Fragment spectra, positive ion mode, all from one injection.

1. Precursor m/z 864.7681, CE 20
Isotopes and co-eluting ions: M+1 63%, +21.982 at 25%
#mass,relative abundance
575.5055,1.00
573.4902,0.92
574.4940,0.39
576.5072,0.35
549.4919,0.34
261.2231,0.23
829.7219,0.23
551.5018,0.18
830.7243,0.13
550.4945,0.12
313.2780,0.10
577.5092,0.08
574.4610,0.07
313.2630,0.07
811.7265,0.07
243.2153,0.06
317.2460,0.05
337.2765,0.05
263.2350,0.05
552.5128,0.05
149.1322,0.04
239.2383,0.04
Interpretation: Lipid TG 50:2;O (C53H98O7, [M+NH4]+), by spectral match. tR 428 s.
Peaks:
- 829.7219 C53H97O6+
- 575.5055 C37H67O4+
- 551.5018 C35H67O4+
- 317.2460 C21H33O2+
- 263.2350 C18H31O+
- 261.2231 C18H29O+
- 149.1322 C11H17+

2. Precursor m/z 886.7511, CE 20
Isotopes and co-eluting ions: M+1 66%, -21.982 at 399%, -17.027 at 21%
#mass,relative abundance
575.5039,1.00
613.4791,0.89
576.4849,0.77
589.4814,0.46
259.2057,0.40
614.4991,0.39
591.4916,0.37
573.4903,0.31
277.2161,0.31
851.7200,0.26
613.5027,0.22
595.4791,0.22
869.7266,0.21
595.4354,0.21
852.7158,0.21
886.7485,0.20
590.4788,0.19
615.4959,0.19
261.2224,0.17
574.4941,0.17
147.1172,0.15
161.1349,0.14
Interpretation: Composition C53H101NNaO7+; not identified further. Another ion of the same compound would help confirm this. tR 428 s.
Peaks:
- 886.7485 C53H101NNaO7+ precursor
- 869.7266 C53H98NaO7+
- 615.4959 C37H68NaO5+
- 613.4791 C37H66NaO5+
- 591.4916 C35H68NaO5+
- 576.4849 C32H66NO7+
- 261.2224 C18H29O+
- 259.2057 C18H27O+
- 147.1172 C11H15+

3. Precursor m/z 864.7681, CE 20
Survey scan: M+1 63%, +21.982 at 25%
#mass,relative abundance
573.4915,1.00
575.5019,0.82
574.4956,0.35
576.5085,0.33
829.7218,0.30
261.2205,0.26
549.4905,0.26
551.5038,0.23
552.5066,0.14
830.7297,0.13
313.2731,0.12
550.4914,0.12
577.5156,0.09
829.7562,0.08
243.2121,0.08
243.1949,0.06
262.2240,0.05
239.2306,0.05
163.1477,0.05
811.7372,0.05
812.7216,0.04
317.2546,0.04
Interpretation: Composition C53H102NO7+; not identified further. Class: Glycerolipids. tR 428 s.
Peaks:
- 830.7297 C52H96NO6+
- 829.7218 C53H97O6+
- 811.7372 C50H99O7+
- 577.5156 C37H69O4+
- 575.5019 C37H67O4+
- 551.5038 C35H67O4+
- 549.4905 C35H65O4+
- 313.2731 C19H37O3+
- 261.2205 C18H29O+
- 243.2121 C18H27+
- 243.1949 C14H27O3+
- 163.1477 C12H19+

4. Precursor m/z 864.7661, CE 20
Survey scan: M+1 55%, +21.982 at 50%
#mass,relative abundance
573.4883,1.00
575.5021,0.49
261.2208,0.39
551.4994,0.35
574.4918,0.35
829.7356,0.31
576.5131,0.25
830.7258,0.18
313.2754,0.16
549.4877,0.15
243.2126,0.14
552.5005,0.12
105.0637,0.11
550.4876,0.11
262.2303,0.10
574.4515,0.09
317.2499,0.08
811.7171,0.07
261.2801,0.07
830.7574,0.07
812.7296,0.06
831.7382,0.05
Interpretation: Tentative: TG 50:2;O (C53H98O7, [M+NH4]+). tR 429 s.
Peaks:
- 830.7258 C52H96NO6+
- 811.7171 C53H95O5+
- 575.5021 C37H67O4+
- 550.4876 C34H64NO4+
- 549.4877 C35H65O4+
- 317.2499 C21H33O2+
- 313.2754 C19H37O3+
- 261.2208 C18H29O+
- 243.2126 C18H27+

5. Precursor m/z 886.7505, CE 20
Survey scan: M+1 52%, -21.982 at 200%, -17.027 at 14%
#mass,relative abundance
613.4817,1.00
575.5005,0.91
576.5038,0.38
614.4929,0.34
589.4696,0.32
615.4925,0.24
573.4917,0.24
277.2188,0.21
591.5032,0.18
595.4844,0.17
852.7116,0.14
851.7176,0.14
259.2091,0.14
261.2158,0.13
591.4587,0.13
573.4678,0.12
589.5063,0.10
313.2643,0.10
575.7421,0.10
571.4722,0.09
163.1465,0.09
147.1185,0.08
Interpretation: Composition C53H101NNaO7+; not identified further. Another ion of the same compound would help confirm this. tR 430 s.
Peaks:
- 615.4925 C37H68NaO5+
- 614.4929 C33H69NNaO7+
- 613.4817 C37H66NaO5+
- 591.5032 C37H67O5+
- 589.5063 C34H69O7+
- 573.4917 C37H65O4+
- 573.4678 C33H65O7+
- 571.4722 C35H64NaO4+

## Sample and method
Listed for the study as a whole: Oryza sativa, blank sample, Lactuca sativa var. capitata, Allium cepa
MS platform: Waters Xevo G2 Q-Tof
This injection: cultivar: Rokujo oomugi; organism: Hordeum vulgare; tissue: seed
Study: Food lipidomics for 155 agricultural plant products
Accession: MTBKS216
